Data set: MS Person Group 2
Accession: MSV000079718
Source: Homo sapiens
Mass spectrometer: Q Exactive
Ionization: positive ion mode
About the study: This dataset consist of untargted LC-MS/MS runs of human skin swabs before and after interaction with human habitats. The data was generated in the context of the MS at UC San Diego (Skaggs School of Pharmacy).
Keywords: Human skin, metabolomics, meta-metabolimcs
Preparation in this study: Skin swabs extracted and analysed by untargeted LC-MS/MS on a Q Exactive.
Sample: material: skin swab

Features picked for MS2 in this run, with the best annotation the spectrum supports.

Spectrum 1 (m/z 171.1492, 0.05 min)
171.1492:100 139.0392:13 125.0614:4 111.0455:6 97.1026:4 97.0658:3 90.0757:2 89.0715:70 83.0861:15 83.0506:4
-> C9H19N2O+; most likely C9H18N2O as [M+H]+. No structure assigned.
Peaks: 83.0861 C6H11+; 89.0715 C3H9N2O+; 97.0658 C6H9O+; 171.1492 C9H19N2O+ (precursor)
Ranked candidates for C9H18N2O [M+H]+: 3-Cyclohexyl-1,1-dimethylurea, CN(C)C(=O)NC1CCCCC1 0.25; 1-Cyclohexyl-3-ethylurea, CCNC(=O)NC1CCCCC1 0.05; not listed 0.70

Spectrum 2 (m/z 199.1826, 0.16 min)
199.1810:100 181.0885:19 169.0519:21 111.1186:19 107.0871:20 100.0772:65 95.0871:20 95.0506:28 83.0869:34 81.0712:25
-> Unknown.

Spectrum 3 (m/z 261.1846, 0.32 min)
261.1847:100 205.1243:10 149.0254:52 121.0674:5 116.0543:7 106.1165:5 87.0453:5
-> Unknown.

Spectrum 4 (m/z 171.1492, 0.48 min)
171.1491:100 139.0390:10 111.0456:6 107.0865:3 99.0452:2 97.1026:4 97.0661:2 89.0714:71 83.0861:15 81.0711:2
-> C9H19N2O+; most likely C9H18N2O as [M+H]+. No structure assigned.
Peaks: 83.0861 C6H11+; 89.0714 C3H9N2O+; 107.0865 C8H11+; 171.1491 C9H19N2O+ (precursor)
Ranked candidates for C9H18N2O [M+H]+: 3-Cyclohexyl-1,1-dimethylurea, CN(C)C(=O)NC1CCCCC1 0.25; 1-Cyclohexyl-3-ethylurea, CCNC(=O)NC1CCCCC1 0.05; not listed 0.70

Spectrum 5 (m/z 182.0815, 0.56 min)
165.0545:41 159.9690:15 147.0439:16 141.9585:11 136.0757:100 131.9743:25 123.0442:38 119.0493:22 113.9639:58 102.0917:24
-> Composition C9H12NO3+; not identified further.
Peaks: 119.0493 C8H7O+; 123.0442 C7H7O2+; 136.0757 C8H10NO+; 147.0439 C9H7O2+; 165.0545 C9H9O3+

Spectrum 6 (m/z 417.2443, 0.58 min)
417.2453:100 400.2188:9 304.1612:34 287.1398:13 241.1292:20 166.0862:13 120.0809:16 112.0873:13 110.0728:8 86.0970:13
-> C17H33N6O6+; most likely C17H32N6O6 as [M+H]+. No structure assigned.
Peaks: 86.0970 C5H12N+; 112.0873 C5H10N3+; 120.0809 C8H10N+; 166.0862 C9H12NO2+; 241.1292 C10H17N4O3+; 304.1612 C11H22N5O5+; 400.2188 C17H30N5O6+; 417.2453 C17H33N6O6+ (precursor)

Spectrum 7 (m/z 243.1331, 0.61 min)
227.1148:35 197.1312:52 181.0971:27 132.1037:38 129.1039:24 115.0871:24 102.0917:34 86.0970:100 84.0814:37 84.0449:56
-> Composition C11H19N2O4+; not identified further.
Peaks: 84.0449 C4H6NO+; 84.0814 C5H10N+; 86.0970 C5H12N+; 102.0917 C5H12NO+; 115.0871 C5H11N2O+; 181.0971 C9H13N2O2+; 227.1148 C11H17NO4+•
Ranked candidates for C11H18N2O4 [M+H]+: Pyroglutamylleucine, CC(C)CC(NC(=O)C1CCC(=O)N1)C(=O)O 0.14; PyroglutamylIsoleucine, CCC(C)C(NC(=O)C1CCC(=O)N1)C(=O)O 0.04; 2-[(5-oxopyrrolidine-2-carbonyl)amino]hexanoic acid, CCCCC(NC(=O)C1CCC(=O)N1)C(=O)O 0.04; not listed 0.78

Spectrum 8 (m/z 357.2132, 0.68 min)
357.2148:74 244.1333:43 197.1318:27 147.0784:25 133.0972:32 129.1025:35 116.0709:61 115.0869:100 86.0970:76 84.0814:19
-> C16H29N4O5+; most likely C16H28N4O5 as [M+H]+. No structure assigned.
Peaks: 84.0814 C5H10N+; 86.0970 C5H12N+; 115.0869 C5H11N2O+; 116.0709 C5H10NO2+; 129.1025 C6H13N2O+; 133.0972 C5H13N2O2+; 147.0784 C8H9N3+•; 244.1333 C15H18NO2+; 357.2148 C16H29N4O5+ (precursor)

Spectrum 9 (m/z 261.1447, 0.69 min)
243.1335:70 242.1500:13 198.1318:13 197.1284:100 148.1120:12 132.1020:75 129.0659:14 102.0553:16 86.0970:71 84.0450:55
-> C11H21N2O5+; most likely C11H20N2O5 as [M+H]+. No structure assigned. Class: Carboxylic acids and derivatives.
Peaks: 84.0450 C4H6NO+; 86.0970 C5H12N+; 102.0553 C4H8NO2+; 129.0659 C5H9N2O2+; 132.1020 C6H14NO2+; 148.1120 C10H14N+; 197.1284 C10H17N2O2+; 243.1335 C11H19N2O4+
Ranked candidates for C11H20N2O5 [M+H]+: glutamylisoleucine, CCC(C)C(NC(=O)C(N)CCC(=O)O)C(=O)O 0.43; Glu-Leu, CC(C)CC(NC(=O)C(N)CCC(=O)O)C(=O)O 0.03; gamma-Glu-Ile, CCC(C)C(NC(=O)CCC(N)C(=O)O)C(=O)O 0.03; not listed 0.51

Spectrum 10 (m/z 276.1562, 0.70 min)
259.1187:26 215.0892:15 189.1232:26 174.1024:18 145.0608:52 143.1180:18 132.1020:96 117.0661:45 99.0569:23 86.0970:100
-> C11H22N3O5+; most likely C11H21N3O5 as [M+H]+. No structure assigned.
Peaks: 86.0970 C5H12N+; 117.0661 C4H9N2O2+; 132.1020 C6H14NO2+; 143.1180 C7H15N2O+; 145.0608 C5H9N2O3+; 174.1024 C10H12N3+; 189.1232 C8H17N2O3+; 215.0892 C8H13N3O4+•

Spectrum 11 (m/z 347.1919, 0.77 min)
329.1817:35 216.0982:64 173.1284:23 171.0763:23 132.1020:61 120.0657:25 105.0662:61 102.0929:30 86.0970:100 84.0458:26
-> C14H27N4O6+; most likely C14H26N4O6 as [M+H]+. No structure assigned.
Peaks: 86.0970 C5H12N+; 105.0662 C3H9N2O2+; 120.0657 C4H10NO3+; 132.1020 C6H14NO2+; 171.0763 C7H11N2O3+; 173.1284 C8H17N2O2+; 216.0982 C8H14N3O4+; 329.1817 C14H25N4O5+

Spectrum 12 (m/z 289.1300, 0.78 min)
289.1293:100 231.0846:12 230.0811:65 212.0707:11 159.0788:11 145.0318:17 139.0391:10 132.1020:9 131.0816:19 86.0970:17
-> Composition C14H17N4O3+; not identified further.
Peaks: 86.0970 C5H12N+; 131.0816 C5H11N2O2+; 139.0391 C7H7O3+; 159.0788 C9H9N3+•; 212.0707 C13H10NO2+; 230.0811 C13H12NO3+; 289.1293 C14H17N4O3+ (precursor)
